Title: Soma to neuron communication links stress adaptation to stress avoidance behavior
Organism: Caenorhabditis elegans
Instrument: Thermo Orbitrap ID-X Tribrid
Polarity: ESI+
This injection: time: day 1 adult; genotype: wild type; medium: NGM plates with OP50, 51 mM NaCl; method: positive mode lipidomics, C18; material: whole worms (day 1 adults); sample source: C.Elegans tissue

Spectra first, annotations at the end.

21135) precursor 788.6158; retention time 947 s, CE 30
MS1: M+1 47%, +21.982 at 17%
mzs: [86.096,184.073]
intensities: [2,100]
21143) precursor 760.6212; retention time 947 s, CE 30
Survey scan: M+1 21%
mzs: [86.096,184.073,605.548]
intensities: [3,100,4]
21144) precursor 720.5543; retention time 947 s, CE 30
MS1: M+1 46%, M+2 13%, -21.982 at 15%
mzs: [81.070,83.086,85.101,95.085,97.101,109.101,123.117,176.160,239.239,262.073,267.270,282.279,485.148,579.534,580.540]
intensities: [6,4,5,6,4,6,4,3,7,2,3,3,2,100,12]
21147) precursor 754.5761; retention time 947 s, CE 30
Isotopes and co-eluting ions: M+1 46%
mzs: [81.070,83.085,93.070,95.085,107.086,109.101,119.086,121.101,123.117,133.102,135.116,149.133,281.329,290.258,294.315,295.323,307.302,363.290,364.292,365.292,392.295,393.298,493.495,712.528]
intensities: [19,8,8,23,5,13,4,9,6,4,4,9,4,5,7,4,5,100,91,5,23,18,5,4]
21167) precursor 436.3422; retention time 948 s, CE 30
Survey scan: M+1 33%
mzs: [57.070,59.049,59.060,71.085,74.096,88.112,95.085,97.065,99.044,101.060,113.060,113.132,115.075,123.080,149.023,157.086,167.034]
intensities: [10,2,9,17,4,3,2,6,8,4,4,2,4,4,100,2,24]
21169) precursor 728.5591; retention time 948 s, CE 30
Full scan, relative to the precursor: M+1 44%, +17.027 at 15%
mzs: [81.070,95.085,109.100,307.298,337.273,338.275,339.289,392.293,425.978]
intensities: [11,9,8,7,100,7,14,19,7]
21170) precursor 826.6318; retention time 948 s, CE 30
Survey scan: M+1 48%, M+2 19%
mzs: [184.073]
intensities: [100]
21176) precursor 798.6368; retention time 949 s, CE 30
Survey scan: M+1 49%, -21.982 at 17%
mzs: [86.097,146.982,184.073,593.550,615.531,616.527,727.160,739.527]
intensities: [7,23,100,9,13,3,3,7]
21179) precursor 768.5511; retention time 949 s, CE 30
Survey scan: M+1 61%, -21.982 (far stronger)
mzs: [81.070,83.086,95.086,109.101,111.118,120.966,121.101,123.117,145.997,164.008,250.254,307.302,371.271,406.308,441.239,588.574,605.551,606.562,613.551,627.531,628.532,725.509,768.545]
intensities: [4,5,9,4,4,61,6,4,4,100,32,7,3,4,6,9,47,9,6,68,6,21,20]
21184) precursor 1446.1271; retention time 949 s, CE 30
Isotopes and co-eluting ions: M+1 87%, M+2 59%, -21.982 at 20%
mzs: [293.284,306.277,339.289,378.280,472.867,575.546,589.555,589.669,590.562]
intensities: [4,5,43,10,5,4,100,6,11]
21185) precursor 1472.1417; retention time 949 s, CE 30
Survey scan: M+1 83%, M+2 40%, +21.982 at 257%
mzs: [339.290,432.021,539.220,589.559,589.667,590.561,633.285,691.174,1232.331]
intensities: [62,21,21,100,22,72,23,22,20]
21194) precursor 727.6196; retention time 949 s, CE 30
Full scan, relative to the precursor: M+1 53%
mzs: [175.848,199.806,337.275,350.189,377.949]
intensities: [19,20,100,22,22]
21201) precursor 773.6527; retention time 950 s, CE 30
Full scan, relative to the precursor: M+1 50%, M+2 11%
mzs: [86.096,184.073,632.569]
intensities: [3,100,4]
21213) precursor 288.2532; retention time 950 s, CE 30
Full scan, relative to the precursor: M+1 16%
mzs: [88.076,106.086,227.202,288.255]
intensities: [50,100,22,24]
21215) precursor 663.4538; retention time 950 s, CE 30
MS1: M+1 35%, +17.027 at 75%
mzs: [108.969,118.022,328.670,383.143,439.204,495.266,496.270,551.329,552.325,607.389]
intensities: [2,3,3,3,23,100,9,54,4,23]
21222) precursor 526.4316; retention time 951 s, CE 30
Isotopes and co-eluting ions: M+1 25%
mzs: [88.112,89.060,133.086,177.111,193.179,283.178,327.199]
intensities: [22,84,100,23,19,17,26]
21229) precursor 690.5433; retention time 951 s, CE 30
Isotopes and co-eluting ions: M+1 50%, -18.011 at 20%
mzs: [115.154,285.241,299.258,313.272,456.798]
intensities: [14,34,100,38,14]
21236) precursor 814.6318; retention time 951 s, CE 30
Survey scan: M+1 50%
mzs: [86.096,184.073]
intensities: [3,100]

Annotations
21135 (788.6158): phosphatidylcholine; PC 36:1; C44H86NO8P; [M+H]+.
Annotated peaks: 184.073: C5H15NO4P+
21143 (760.6212): [M+H]+ of PC O-35:1, C43H86NO7P (rule-based lipid annotation). Sum composition; the individual chains are not resolved.
Annotated peaks: 605.548: C39H73O4+; 184.073: C5H15NO4P+
21144 (720.5543): Lipid: PE 34:0 (C39H78NO8P, [M+H]+).
Annotated peaks: 579.534: C37H71O4+; 109.101: C8H13+; 97.101: C7H13+; 95.085: C7H11+; 85.101: C6H13+; 83.086: C6H11+; 81.070: C6H9+
21147 (754.5761): Ion formula C43H81NO7P+; adduct and structure open. Likely class: Glycerophospholipids.
Annotated peaks: 712.528: C40H75NO7P+; 393.298: C24H41O4+; 392.295: C27H38NO+; 363.290: C23H39O3+; 294.315: C20H40N+; 149.133: C11H17+; 135.116: C10H15+; 133.102: C10H13+; 123.117: C9H15+; 121.101: C9H13+; 119.086: C9H11+; 109.101: C8H13+; 107.086: C8H11+; 95.085: C7H11+; 93.070: C7H9+; 83.085: C6H11+; 81.070: C6H9+
21167 (436.3422): C26H46NO4+; most likely C26H42O4 as [M+NH4]+. No structure assigned. Likely class: Benzene and substituted derivatives.
Annotated peaks: 167.034: C8H7O4+; 149.023: C8H5O3+; 123.080: C8H11O+; 99.044: C5H7O2+; 97.065: C6H9O+; 71.085: C5H11+; 57.070: C4H9+
21169 (728.5591): Ion formula C41H79NO7P+; adduct and structure open. Likely class: Glycerophospholipids.
Annotated peaks: 392.293: C27H38NO+; 339.289: C21H39O3+; 337.273: C21H37O3+; 307.298: C21H39O+; 109.100: C8H13+; 95.085: C7H11+; 81.070: C6H9+
21170 (826.6318): C47H89NO8P+; most likely C47H88NO8P as [M+H]+. No structure assigned. Likely class: Glycerophospholipids.
Annotated peaks: 184.073: C5H15NO4P+
21176 (798.6368): C46H89NO7P+; most likely C46H88NO7P as [M+H]+. No structure assigned. Likely class: Glycerophospholipids.
Annotated peaks: 593.550: C38H73O4+; 184.073: C5H15NO4P+; 86.097: C5H12N+
21179 (768.5511): Lipid PE 36:1 (C41H80NO8P, [M+Na]+); chains and positions are not fixed.
Annotated peaks: 768.545: C41H80NNaO8P+ (precursor); 725.509: C39H75NaO8P+; 627.531: C39H72NaO4+; 613.551: C39H74NaO3+; 605.551: C39H73O4+; 164.008: C2H8NNaO4P+; 145.997: C2H6NNaO3P+; 123.117: C9H15+; 121.101: C9H13+; 111.118: C8H15+; 109.101: C8H13+; 95.086: C7H11+; 83.086: C6H11+; 81.070: C6H9+
21184 (1446.1271): No confident match or formula.
21185 (1472.1417): No annotation.
21194 (727.6196): Unknown.
21201 (773.6527): sphingomyelin; SM 39:1;O2; C44H89N2O6P; [M+H]+. Only the total of carbons and double bonds is known.
Annotated peaks: 184.073: C5H15NO4P+
21213 (288.2532): Lauryl diethanolamide, CCCCCCCCCCCC(=O)N(CCO)CCO or a close isomer (C16H33NO3, [M+H]+). Likely class: Fatty Acyls.
Chance of each structure for C16H33NO3 [M+H]+: 16% Lauryl diethanolamide, CCCCCCCCCCCC(=O)N(CCO)CCO; 84% not listed
Annotated peaks: 288.255: C16H34NO3+ (precursor); 106.086: C4H12NO2+; 88.076: C4H10NO+
21215 (663.4538): Putatively Tris(2,4-di-tert-butylphenyl)phosphate (C42H63O4P, [M+H]+): CC(C)(C)c1cc(C(C)(C)C)ccc1OP(=O)(Oc1ccc(C(C)(C)C)cc1C(C)(C)C)Oc1ccc(C(C)(C)C)cc1C(C)(C)C No standard was run, so an isomer is possible. Compound class: Organic acids and derivatives / Organic phosphoric acids and derivatives.
Annotated peaks: 607.389: C38H56O4P+; 551.329: C34H48O4P+; 495.266: C30H40O4P+; 439.204: C26H32O4P+
21222 (526.4316): Ion formula C27H60NO8+; adduct and structure open. Likely class: Organooxygen compounds.
21229 (690.5433): Ion formula C38H77NO7P+; adduct and structure open.
Annotated peaks: 313.272: C19H37O3+; 299.258: C18H35O3+
21236 (814.6318): C46H89NO8P+; most likely C46H88NO8P as [M+H]+. No structure assigned. Likely class: Glycerophospholipids.
Annotated peaks: 184.073: C5H15NO4P+
